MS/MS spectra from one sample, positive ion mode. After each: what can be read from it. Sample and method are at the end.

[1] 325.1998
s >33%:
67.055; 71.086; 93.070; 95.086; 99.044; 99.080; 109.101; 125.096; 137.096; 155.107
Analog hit: FA 18:3;O2 | [M+H-H2O]+ | delta +31.9898 | +O2. That gives C18H29O5+. The scaffold is a hypothesis. Retention 219 s.

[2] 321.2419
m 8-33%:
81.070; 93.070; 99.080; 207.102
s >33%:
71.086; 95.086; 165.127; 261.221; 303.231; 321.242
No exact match. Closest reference: FA 18:3;O ([M+H]+ 295.2268), shifted by +26.0157 (+C2H2). So [M+H]+ of C20H32O3. Most simply C2H2 more (two carbons and a double bond), position undetermined. The link is tentative. Retention 219 s.

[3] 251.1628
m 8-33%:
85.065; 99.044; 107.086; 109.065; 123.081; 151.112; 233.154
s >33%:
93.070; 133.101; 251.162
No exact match. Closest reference: Dihydroartemisinin, CC1CCC2C(C)C(O)OC3OC4(C)CCC1C32OO4 ([M+H-2H2O]+ 249.1485), shifted by +2.0157 (+H2). That gives C15H23O3+. Treat the relationship as a lead only. Retention 168 s.

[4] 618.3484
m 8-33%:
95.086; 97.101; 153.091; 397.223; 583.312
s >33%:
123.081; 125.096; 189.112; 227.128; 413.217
Composition C30H52NO12+; not identified further. Another ion of the same compound would help confirm this. Retention 211 s.

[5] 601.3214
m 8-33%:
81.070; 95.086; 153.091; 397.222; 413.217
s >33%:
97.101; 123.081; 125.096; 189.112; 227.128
C30H49O12+; most likely C30H48O12 as [M+H]+. No structure assigned. Retention 212 s.

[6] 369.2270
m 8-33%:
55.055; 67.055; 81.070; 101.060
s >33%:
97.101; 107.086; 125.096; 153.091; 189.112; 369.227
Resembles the [M+H-H2O]+ spectrum of 2-[5-[2-[2-[5-(2-oxopropyl)oxolan-2-yl]propanoyloxy]butyl]oxolan-2-yl]propanoic acid (CCC(CC1CCC(C(C)C(=O)O)O1)OC(=O)C(C)C1CCC(CC(C)=O)O1, m/z 381.2272); the precursor differs by -C. Ion formula C20H33O6+. Treat the relationship as a lead only. Retention 173 s.

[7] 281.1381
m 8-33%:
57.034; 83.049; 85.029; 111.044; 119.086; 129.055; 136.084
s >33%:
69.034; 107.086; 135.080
Composition C15H21O5+; not identified further. Retention 218 s.
Possible structures for C15H22O6 [M+H-H2O]+ (probability): Cc1ccc(C2OC(CO)C(O)C(C(O)CO)O2)cc1C (27%); Cc1ccc(C2OCC(O)C(C(O)C(O)CO)O2)cc1C (9%); Cc1ccc(C2OCC(O)C(C(O)C(O)CO)O2)c(C)c1 (7%); none of these (57%)

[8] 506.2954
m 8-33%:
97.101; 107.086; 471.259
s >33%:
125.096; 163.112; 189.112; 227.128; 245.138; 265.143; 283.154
C24H44NO10+; most likely C24H40O10 as [M+NH4]+. No structure assigned. Retention 177 s.

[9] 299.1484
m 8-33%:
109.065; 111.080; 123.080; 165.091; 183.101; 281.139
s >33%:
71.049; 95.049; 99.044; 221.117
Best ion formula, uncertain: C15H23O6+. Retention 159 s.

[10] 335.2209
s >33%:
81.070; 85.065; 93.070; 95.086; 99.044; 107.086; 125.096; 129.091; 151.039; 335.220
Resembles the [M+H-H2O]+ spectrum of FA 18:3;O2 (m/z 293.2111); the precursor differs by +C2H2O. Ion formula C20H31O4+. Treat the relationship as a lead only. Retention 185 s.

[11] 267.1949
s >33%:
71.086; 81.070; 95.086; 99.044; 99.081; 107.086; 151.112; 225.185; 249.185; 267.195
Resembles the [M+H-H2O]+ spectrum of FA 18:3;O2 (m/z 293.2111); the precursor differs by -C2H2. That gives C16H27O3+. Treat the relationship as a lead only. Retention 227 s.

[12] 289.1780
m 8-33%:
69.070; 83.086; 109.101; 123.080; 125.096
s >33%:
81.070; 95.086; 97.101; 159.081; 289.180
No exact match. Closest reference: FA 18:3;O2 ([M+H-H2O]+ 293.2111), shifted by -4.0313 (-H4). Ion formula C18H25O3+. The link is tentative. Retention 203 s.

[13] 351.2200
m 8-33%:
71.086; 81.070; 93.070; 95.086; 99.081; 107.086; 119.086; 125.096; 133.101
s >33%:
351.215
Unassigned. Retention 211 s.

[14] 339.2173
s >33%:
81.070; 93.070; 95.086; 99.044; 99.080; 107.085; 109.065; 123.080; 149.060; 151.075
Best ion formula, uncertain: C19H31O5+. Retention 189 s.

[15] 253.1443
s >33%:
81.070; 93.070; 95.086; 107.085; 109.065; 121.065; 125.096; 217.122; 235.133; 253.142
Composition C14H21O4+; not identified further. Retention 159 s.

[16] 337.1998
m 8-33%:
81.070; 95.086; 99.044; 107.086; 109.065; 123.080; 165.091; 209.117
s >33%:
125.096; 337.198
Unassigned. Retention 162 s.

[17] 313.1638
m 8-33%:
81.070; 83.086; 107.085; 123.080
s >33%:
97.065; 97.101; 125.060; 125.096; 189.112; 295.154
Best ion formula, uncertain: C16H25O6+. Retention 155 s.

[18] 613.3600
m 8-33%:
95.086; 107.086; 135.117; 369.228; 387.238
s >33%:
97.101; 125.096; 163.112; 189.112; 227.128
C32H53O11+; most likely C32H52O11 as [M+H]+. No structure assigned. Retention 227 s.

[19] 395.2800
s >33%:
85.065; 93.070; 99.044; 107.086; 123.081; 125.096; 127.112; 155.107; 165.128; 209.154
Composition C23H39O5+; not identified further. Retention 194 s.

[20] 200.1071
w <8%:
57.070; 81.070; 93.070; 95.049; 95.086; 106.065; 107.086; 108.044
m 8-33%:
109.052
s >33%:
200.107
C13H14NO+; most likely C13H13NO as [M+H]+. No structure assigned. Retention 195 s.
Possible structures for C13H13NO [M+H]+ (probability): p-(p-Toluidino)phenol, Cc1ccc(Nc2ccc(O)cc2)cc1 (15%); 4-(2-methylanilino)phenol, Cc1ccccc1Nc1ccc(O)cc1 (5%); 4-(3-methylanilino)phenol, Cc1cccc(Nc2ccc(O)cc2)c1 (3%); none of these (77%)

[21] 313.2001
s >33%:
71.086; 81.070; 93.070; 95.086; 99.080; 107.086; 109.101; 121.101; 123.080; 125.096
Composition C17H29O5+; not identified further. Another ion of the same compound would help confirm this. Retention 182 s.

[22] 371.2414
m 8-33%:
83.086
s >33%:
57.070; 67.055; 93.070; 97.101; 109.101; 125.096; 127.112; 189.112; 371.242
Best ion formula, uncertain: C20H35O6+. Retention 228 s.

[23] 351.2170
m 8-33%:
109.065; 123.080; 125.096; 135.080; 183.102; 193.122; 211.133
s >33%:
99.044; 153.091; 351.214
No confident match or formula. Retention 156 s.

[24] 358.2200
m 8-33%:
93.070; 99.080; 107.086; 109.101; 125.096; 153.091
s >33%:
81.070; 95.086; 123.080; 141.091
C18H32NO6+; most likely C18H28O6 as [M+NH4]+. No structure assigned. Retention 191 s.

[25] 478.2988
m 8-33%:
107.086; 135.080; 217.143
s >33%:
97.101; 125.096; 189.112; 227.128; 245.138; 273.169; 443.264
C23H44NO9+; most likely C23H40O9 as [M+NH4]+. No structure assigned. Retention 215 s.
Possible structures for C23H40O9 [M+NH4]+ (probability): CCOC(=O)CCCCCCCC(=O)OCC(O)COC(=O)CCCCCCCC(=O)O (in silico) (8%); CCOC(=O)CCCCCCCC(=O)OCC(CO)OC(=O)CCCCCCCC(=O)O (in silico) (6%); CCOC(=O)CCCCCCCC(=O)OC(CO)COC(=O)CCCCCCCC(=O)O (in silico) (3%); none of these (83%)

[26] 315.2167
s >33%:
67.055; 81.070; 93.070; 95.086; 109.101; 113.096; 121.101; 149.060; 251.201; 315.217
Composition C17H31O5+; not identified further. Retention 206 s.

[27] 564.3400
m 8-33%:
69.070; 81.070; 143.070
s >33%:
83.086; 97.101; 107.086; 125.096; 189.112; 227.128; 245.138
C27H50NO11+; most likely C27H46O11 as [M+NH4]+. No structure assigned. Retention 200 s.

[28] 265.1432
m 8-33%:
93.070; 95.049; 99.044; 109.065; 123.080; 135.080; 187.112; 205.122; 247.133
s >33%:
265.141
No annotation. Retention 147 s.

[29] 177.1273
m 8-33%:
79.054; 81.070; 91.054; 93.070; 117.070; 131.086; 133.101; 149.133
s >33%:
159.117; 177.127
Composition C12H17O+; not identified further. Retention 175 s.

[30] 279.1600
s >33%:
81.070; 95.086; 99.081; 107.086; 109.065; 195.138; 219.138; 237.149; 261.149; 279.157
Composition C16H23O4+; not identified further. Retention 182 s.

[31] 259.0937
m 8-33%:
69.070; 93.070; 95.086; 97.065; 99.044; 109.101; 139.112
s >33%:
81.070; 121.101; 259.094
C13H16NaO4+; most likely C13H16O4 as [M+Na]+. No structure assigned. Retention 186 s.

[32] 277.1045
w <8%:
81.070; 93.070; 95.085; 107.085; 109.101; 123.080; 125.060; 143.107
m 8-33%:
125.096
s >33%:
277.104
C13H18NaO5+; most likely C13H18O5 as [M+Na]+. No structure assigned. Retention 150 s.

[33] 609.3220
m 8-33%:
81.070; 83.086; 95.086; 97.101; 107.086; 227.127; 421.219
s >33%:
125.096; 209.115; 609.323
C30H50NaO11+; most likely C30H50O11 as [M+Na]+. No structure assigned. Likely class: Glycerolipids. Another ion of the same compound would help confirm this. Retention 225 s.

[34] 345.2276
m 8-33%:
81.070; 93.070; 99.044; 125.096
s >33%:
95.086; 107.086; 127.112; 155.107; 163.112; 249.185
Composition C18H33O6+; not identified further. Retention 170 s.

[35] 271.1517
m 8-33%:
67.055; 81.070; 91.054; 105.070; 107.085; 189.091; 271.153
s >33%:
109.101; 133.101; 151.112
Composition C14H23O5+; not identified further. Retention 152 s.

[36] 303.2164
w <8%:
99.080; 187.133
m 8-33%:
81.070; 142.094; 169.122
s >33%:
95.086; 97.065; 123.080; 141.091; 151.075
C16H31O5+; most likely C16H30O5 as [M+H]+. No structure assigned. Retention 224 s.

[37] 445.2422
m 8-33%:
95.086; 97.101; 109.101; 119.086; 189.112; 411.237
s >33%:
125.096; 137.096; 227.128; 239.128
Composition C22H37O9+; not identified further. Retention 188 s.

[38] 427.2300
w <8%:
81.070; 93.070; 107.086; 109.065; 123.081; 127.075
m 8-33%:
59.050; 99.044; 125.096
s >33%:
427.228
C20H36NaO8+; most likely C20H36O8 as [M+Na]+. No structure assigned. Retention 177 s.

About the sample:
Organism: Homo sapiens
Mass spectrometer: Q Exactive
Material: oral cavity swab
Extract: ethanol-water (9:1)
Method: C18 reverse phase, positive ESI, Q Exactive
Time: day 1
